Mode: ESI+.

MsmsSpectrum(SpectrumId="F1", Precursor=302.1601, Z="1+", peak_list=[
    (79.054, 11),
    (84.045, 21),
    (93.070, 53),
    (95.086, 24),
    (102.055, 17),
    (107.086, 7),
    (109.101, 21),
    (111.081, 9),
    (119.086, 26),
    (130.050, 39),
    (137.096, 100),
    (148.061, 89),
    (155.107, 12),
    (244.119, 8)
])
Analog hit: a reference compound | CC(=CCNC(CCC(=O)O)C(=O)O)CCC=C(C)C(=O)O | [M+H]+ | delta -12.0000 | -C. Formula C14H23NO6, [M+H]+. The scaffold is a hypothesis. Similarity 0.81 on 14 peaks. It comes off at 99 s.
Peak assignments: 155.107: C9H15O2+; 148.061: C5H10NO4+; 137.096: C9H13O+; 119.086: C9H11+; 111.081: C7H11O+; 109.101: C8H13+; 107.086: C8H11+; 102.055: C4H8NO2+; 95.086: C7H11+; 93.070: C7H9+; 84.045: C4H6NO+; 79.054: C6H7+

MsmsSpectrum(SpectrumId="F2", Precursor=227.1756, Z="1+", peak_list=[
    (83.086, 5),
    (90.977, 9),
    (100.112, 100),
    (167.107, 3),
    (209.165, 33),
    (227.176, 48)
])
Ion formula C12H23N2O2+; adduct and structure open. It comes off at 102 s.
Peak assignments: 227.176: C12H23N2O2+ precursor; 209.165: C12H21N2O+ loss of H2O; 100.112: C6H14N+; 83.086: C6H11+

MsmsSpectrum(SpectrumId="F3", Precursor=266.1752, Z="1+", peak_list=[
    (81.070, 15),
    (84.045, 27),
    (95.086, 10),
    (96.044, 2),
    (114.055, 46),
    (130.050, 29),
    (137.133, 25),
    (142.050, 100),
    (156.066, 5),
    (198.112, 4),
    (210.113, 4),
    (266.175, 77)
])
Ion formula C15H24NO3+; adduct and structure open. It comes off at 104 s.
Peak assignments: 266.175: C15H24NO3+ precursor; 198.112: C10H16NO3+ loss of C5H8; 156.066: C7H10NO3+; 142.050: C6H8NO3+; 137.133: C10H17+; 114.055: C5H8NO2+; 95.086: C7H11+; 84.045: C4H6NO+; 81.070: C6H9+

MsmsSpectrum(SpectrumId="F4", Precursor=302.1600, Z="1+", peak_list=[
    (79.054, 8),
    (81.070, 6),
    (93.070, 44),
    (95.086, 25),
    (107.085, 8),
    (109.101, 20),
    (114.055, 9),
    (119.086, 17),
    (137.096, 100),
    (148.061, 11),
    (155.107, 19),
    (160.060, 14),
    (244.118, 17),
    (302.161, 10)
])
Ion formula C14H24NO6+; adduct and structure open. Likely class: Carboxylic acids and derivatives. It comes off at 105 s.
Peak assignments: 302.161: C14H24NO6+ precursor; 244.118: C11H18NO5+ loss of C3H6O; 160.060: C6H10NO4+; 155.107: C9H15O2+; 148.061: C5H10NO4+; 137.096: C9H13O+; 119.086: C9H11+; 114.055: C5H8NO2+; 109.101: C8H13+; 107.085: C8H11+; 95.086: C7H11+; 93.070: C7H9+; 81.070: C6H9+; 79.054: C6H7+

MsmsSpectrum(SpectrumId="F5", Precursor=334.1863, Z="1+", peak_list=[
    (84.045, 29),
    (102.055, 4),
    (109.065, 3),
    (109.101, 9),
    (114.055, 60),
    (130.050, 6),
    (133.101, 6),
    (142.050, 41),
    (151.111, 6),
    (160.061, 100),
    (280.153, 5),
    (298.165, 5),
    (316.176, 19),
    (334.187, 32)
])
Ion C15H28NO7+, likely [M+H]+ of C15H27NO7; structure open. Likely class: Carboxylic acids and derivatives. It comes off at 108 s.
Peak assignments: 334.187: C15H28NO7+ precursor; 316.176: C15H26NO6+ loss of H2O; 298.165: C15H24NO5+ loss of 2 H2O; 160.061: C6H10NO4+; 151.111: C10H15O+; 142.050: C6H8NO3+; 133.101: C10H13+; 114.055: C5H8NO2+; 109.101: C8H13+; 84.045: C4H6NO+

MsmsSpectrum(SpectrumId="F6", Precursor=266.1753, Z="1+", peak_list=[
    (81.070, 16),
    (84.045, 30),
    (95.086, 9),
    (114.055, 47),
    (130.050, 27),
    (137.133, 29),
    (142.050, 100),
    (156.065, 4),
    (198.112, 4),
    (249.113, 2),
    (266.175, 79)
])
Ion formula C15H24NO3+; adduct and structure open. It comes off at 110 s.
Peak assignments: 266.175: C15H24NO3+ precursor; 156.065: C7H10NO3+; 142.050: C6H8NO3+; 137.133: C10H17+; 114.055: C5H8NO2+; 95.086: C7H11+; 84.045: C4H6NO+; 81.070: C6H9+

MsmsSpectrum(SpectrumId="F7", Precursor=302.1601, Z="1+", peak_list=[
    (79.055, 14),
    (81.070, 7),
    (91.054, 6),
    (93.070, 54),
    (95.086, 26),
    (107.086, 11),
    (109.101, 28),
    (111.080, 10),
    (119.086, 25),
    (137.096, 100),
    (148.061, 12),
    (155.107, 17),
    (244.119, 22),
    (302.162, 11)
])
Ion formula C14H24NO6+; adduct and structure open. Likely class: Carboxylic acids and derivatives. It comes off at 111 s.
Peak assignments: 302.162: C14H24NO6+ precursor; 244.119: C11H18NO5+ loss of C3H6O; 155.107: C9H15O2+; 148.061: C5H10NO4+; 137.096: C9H13O+; 119.086: C9H11+; 111.080: C7H11O+; 109.101: C8H13+; 107.086: C8H11+; 95.086: C7H11+; 93.070: C7H9+; 91.054: C7H7+; 81.070: C6H9+; 79.055: C6H7+

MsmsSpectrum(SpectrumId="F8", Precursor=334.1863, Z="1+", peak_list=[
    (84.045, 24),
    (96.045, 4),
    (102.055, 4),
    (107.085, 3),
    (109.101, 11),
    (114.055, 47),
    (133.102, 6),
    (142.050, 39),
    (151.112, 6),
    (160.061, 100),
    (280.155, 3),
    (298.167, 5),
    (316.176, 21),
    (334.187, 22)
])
Ion C15H28NO7+, likely [M+H]+ of C15H27NO7; structure open. Likely class: Carboxylic acids and derivatives. It comes off at 113 s.
Peak assignments: 334.187: C15H28NO7+ precursor; 316.176: C15H26NO6+ loss of H2O; 160.061: C6H10NO4+; 151.112: C10H15O+; 142.050: C6H8NO3+; 133.102: C10H13+; 114.055: C5H8NO2+; 109.101: C8H13+; 96.045: C5H6NO+; 84.045: C4H6NO+

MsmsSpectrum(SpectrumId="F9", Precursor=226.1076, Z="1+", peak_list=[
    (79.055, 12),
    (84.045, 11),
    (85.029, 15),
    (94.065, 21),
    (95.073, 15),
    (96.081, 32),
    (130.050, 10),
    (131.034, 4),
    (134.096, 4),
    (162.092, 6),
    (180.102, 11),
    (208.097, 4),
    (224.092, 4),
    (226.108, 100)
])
Ion C11H16NO4+, likely [M+H]+ of C11H15NO4; structure open. Likely class: Carboxylic acids and derivatives. It comes off at 113 s.
Peak assignments: 226.108: C11H16NO4+ precursor; 208.097: C11H14NO3+ loss of H2O; 180.102: C10H14NO2+ loss of CH2O2; 162.092: C10H12NO+ loss of CH2O2 + H2O; 134.096: C9H12N+ loss of C2H4O4; 131.034: C5H7O4+ loss of C6H9N; 96.081: C6H10N+; 94.065: C6H8N+; 85.029: C4H5O2+; 84.045: C4H6NO+; 79.055: C6H7+

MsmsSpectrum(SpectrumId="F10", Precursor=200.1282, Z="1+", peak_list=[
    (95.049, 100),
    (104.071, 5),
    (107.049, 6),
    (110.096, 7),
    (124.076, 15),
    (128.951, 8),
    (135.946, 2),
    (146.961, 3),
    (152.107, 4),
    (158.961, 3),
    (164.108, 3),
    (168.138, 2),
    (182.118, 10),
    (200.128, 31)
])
Ion formula C10H18NO3+; adduct and structure open. It comes off at 114 s.
Peak assignments: 200.128: C10H18NO3+ precursor; 182.118: C10H16NO2+ loss of H2O; 152.107: C9H14NO+ loss of CH4O2; 124.076: C7H10NO+ loss of C3H8O2; 110.096: C7H12N+ loss of C3H6O3; 107.049: C7H7O+ loss of C3H11NO2; 104.071: C4H10NO2+ loss of C6H8O; 95.049: C6H7O+

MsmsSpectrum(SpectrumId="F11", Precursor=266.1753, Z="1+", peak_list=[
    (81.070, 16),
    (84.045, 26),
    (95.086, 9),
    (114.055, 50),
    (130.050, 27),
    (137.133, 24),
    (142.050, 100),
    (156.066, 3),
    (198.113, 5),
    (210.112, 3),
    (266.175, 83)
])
Ion formula C15H24NO3+; adduct and structure open. It comes off at 115 s.
Peak assignments: 266.175: C15H24NO3+ precursor; 198.113: C10H16NO3+ loss of C5H8; 142.050: C6H8NO3+; 137.133: C10H17+; 114.055: C5H8NO2+; 95.086: C7H11+; 84.045: C4H6NO+; 81.070: C6H9+

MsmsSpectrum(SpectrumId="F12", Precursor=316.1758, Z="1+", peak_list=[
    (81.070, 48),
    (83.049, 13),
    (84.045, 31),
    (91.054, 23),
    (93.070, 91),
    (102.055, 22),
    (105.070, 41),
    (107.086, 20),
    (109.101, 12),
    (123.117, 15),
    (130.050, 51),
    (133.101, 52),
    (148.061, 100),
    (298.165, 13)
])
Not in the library, but it fragments like 3-hydroxynonanoyl glutamic acid (CCCCCCC(O)CC(=O)NC(CCC(=O)O)C(=O)O) offset by +12.0000 = +C. Ion C15H26NO6+, neutral C15H25NO6. The link is tentative. It comes off at 120 s.
Peak assignments: 298.165: C15H24NO5+ loss of H2O; 148.061: C5H10NO4+; 133.101: C10H13+; 123.117: C9H15+; 109.101: C8H13+; 107.086: C8H11+; 105.070: C8H9+; 102.055: C4H8NO2+; 93.070: C7H9+; 91.054: C7H7+; 84.045: C4H6NO+; 83.049: C5H7O+; 81.070: C6H9+

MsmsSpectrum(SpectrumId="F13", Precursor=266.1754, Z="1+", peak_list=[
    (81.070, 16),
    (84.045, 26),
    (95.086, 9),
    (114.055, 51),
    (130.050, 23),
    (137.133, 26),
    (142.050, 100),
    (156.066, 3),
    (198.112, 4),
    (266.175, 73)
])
Ion formula C15H24NO3+; adduct and structure open. It comes off at 120 s.
Peak assignments: 266.175: C15H24NO3+ precursor; 198.112: C10H16NO3+ loss of C5H8; 142.050: C6H8NO3+; 137.133: C10H17+; 114.055: C5H8NO2+; 95.086: C7H11+; 84.045: C4H6NO+; 81.070: C6H9+

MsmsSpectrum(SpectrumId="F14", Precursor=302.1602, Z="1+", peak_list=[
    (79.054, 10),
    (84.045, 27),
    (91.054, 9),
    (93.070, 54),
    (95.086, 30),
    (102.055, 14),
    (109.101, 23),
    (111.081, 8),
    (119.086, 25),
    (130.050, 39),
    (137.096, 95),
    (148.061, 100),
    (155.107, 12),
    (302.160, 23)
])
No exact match. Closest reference: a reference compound, CC(=CCNC(CCC(=O)O)C(=O)O)CCC=C(C)C(=O)O ([M+H]+ 314.1598), shifted by -12.0000 (-C). So [M+H]+ of C14H23NO6. The link is tentative. It comes off at 121 s.
Peak assignments: 302.160: C14H24NO6+ precursor; 155.107: C9H15O2+; 148.061: C5H10NO4+; 137.096: C9H13O+; 119.086: C9H11+; 111.081: C7H11O+; 109.101: C8H13+; 102.055: C4H8NO2+; 95.086: C7H11+; 93.070: C7H9+; 91.054: C7H7+; 84.045: C4H6NO+; 79.054: C6H7+

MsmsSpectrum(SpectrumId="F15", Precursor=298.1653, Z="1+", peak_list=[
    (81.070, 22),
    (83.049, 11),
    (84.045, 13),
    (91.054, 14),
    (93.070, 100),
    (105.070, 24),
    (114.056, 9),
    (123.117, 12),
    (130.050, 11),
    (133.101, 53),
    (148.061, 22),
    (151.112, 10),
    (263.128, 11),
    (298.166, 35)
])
Ion formula C15H24NO5+; adduct and structure open. Likely class: Carboxylic acids and derivatives. It comes off at 122 s.
Peak assignments: 298.166: C15H24NO5+ precursor; 263.128: C15H19O4+ loss of H2O + NH3; 151.112: C10H15O+; 148.061: C5H10NO4+; 133.101: C10H13+; 123.117: C9H15+; 114.056: C5H8NO2+; 105.070: C8H9+; 93.070: C7H9+; 91.054: C7H7+; 84.045: C4H6NO+; 83.049: C5H7O+; 81.070: C6H9+

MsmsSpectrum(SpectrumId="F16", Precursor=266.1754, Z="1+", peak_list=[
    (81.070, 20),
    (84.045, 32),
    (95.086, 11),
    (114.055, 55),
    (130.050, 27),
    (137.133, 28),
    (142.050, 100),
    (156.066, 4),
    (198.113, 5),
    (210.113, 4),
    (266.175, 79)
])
Ion formula C15H24NO3+; adduct and structure open. It comes off at 126 s.
Peak assignments: 266.175: C15H24NO3+ precursor; 198.113: C10H16NO3+ loss of C5H8; 142.050: C6H8NO3+; 137.133: C10H17+; 114.055: C5H8NO2+; 95.086: C7H11+; 84.045: C4H6NO+; 81.070: C6H9+

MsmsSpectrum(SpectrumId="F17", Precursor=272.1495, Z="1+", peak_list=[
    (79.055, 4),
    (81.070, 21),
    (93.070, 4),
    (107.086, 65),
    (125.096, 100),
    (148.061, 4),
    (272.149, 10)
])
Ion formula C13H22NO5+; adduct and structure open. It comes off at 128 s.
Peak assignments: 272.149: C13H22NO5+ precursor; 125.096: C8H13O+; 107.086: C8H11+; 81.070: C6H9+; 79.055: C6H7+

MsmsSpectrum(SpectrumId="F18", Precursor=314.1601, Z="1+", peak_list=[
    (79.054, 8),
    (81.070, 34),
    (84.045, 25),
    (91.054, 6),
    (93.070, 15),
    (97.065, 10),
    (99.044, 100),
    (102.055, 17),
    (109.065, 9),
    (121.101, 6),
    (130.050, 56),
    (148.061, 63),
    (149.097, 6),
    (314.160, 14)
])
Ion formula C15H24NO6+; adduct and structure open. Likely class: Carboxylic acids and derivatives. It comes off at 128 s.
Peak assignments: 314.160: C15H24NO6+ precursor; 149.097: C10H13O+; 148.061: C5H10NO4+; 121.101: C9H13+; 109.065: C7H9O+; 102.055: C4H8NO2+; 99.044: C5H7O2+; 97.065: C6H9O+; 93.070: C7H9+; 91.054: C7H7+; 84.045: C4H6NO+; 81.070: C6H9+; 79.054: C6H7+

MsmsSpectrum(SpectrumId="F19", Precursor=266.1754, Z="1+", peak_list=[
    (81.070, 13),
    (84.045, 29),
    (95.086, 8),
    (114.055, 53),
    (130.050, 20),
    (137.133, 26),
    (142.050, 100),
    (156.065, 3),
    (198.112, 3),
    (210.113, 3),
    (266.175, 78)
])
Ion formula C15H24NO3+; adduct and structure open. It comes off at 131 s.
Peak assignments: 266.175: C15H24NO3+ precursor; 142.050: C6H8NO3+; 137.133: C10H17+; 114.055: C5H8NO2+; 95.086: C7H11+; 84.045: C4H6NO+; 81.070: C6H9+

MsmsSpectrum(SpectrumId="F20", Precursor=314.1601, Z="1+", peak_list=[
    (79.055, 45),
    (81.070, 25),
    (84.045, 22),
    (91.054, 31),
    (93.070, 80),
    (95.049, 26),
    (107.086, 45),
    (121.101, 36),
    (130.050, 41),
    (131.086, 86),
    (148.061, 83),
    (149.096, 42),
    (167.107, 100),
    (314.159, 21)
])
Ion formula C15H24NO6+; adduct and structure open. It comes off at 134 s.
Peak assignments: 314.159: C15H24NO6+ precursor; 167.107: C10H15O2+; 149.096: C10H13O+; 148.061: C5H10NO4+; 131.086: C10H11+; 121.101: C9H13+; 107.086: C8H11+; 95.049: C6H7O+; 93.070: C7H9+; 91.054: C7H7+; 84.045: C4H6NO+; 81.070: C6H9+; 79.055: C6H7+

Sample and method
MS platform: Q Exactive
Material: 7'-OH-L-NGG
Run type: standard
Method: Q Exactive
Study: 220420 CCEP2107JA EnvMetabOrbi
Tags: Ocean
